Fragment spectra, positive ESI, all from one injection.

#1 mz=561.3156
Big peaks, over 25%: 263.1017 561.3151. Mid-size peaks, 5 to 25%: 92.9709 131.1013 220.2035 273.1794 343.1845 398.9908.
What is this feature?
Unassigned. Retention 9.3 min.

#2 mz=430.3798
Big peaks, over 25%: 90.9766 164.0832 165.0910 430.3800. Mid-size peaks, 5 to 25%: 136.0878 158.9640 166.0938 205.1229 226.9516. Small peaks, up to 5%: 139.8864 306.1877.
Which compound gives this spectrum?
Unknown. Retention 10.1 min.

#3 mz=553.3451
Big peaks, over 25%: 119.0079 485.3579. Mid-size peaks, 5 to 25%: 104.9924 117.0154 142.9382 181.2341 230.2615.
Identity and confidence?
Not annotated. Retention 10.2 min.

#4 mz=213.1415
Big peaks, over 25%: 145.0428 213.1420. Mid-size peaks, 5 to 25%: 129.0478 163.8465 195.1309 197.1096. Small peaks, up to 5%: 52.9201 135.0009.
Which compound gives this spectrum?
No annotation. Retention 11.7 min.

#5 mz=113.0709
Big peaks, over 25%: 58.0656 [C3H8N+ loss of C2HNO] 69.0450 [C3H5N2+ loss of C2H4O] 113.0709 [precursor]. Mid-size peaks, 5 to 25%: 72.0809 83.0604 [C4H7N2+ loss of CH2O] 85.0760 [C4H9N2+ loss of CO].
What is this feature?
The ion is C5H9N2O+. Retention 11.7 min.

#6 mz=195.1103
Big peaks, over 25%: 195.1100 [precursor]. Mid-size peaks, 5 to 25%: 108.0055 [C3H3NNaO2+ loss of C5H13N] 110.0940 [C5H13NNa+ loss of C3H3NO2]. Small peaks, up to 5%: 104.0762 135.0891 [C6H12N2Na+ loss of C2H4O2] 136.0471 140.8419.
Which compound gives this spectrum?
Likely formula C8H16N2O2 ([M+Na]+, ion C8H16N2NaO2+). Retention 11.8 min.

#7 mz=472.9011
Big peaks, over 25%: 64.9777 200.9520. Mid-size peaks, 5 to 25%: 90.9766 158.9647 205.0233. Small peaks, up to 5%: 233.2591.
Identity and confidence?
Unknown. Retention 11.8 min.

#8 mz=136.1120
Big peaks, over 25%: 136.1121 [precursor]. Mid-size peaks, 5 to 25%: 91.0542 [C7H7+ loss of C2H7N]. Small peaks, up to 5%: 58.9832 108.0807 [C7H10N+ loss of C2H4] 109.0764 121.0884 [C8H11N+•].
What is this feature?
The ion is C9H14N+. Retention 11.8 min.

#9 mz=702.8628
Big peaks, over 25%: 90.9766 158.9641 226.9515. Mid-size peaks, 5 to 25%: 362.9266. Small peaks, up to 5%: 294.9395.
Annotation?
Unassigned. Retention 11.8 min.

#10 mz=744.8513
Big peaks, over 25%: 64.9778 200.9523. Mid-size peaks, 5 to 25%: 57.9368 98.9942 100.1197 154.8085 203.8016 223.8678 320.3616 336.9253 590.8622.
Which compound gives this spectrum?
No annotation. Retention 11.9 min.

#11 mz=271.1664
Big peaks, over 25%: 124.0866 [C6H10N3+] 148.0867 [C8H10N3+] 271.1669 [precursor]. Mid-size peaks, 5 to 25%: 135.0027 189.1134 [C10H13N4+ loss of C4H6N2] 230.1395 [C12H16N5+ loss of C2H3N] 254.1400 [C14H16N5+ loss of NH3]. Small peaks, up to 5%: 71.9117 167.8775.
Best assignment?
Best ion formula, uncertain: C14H19N6+. Retention 11.9 min.

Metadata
Source given for the study: environmental samples
Instrument: Q Exactive
Method: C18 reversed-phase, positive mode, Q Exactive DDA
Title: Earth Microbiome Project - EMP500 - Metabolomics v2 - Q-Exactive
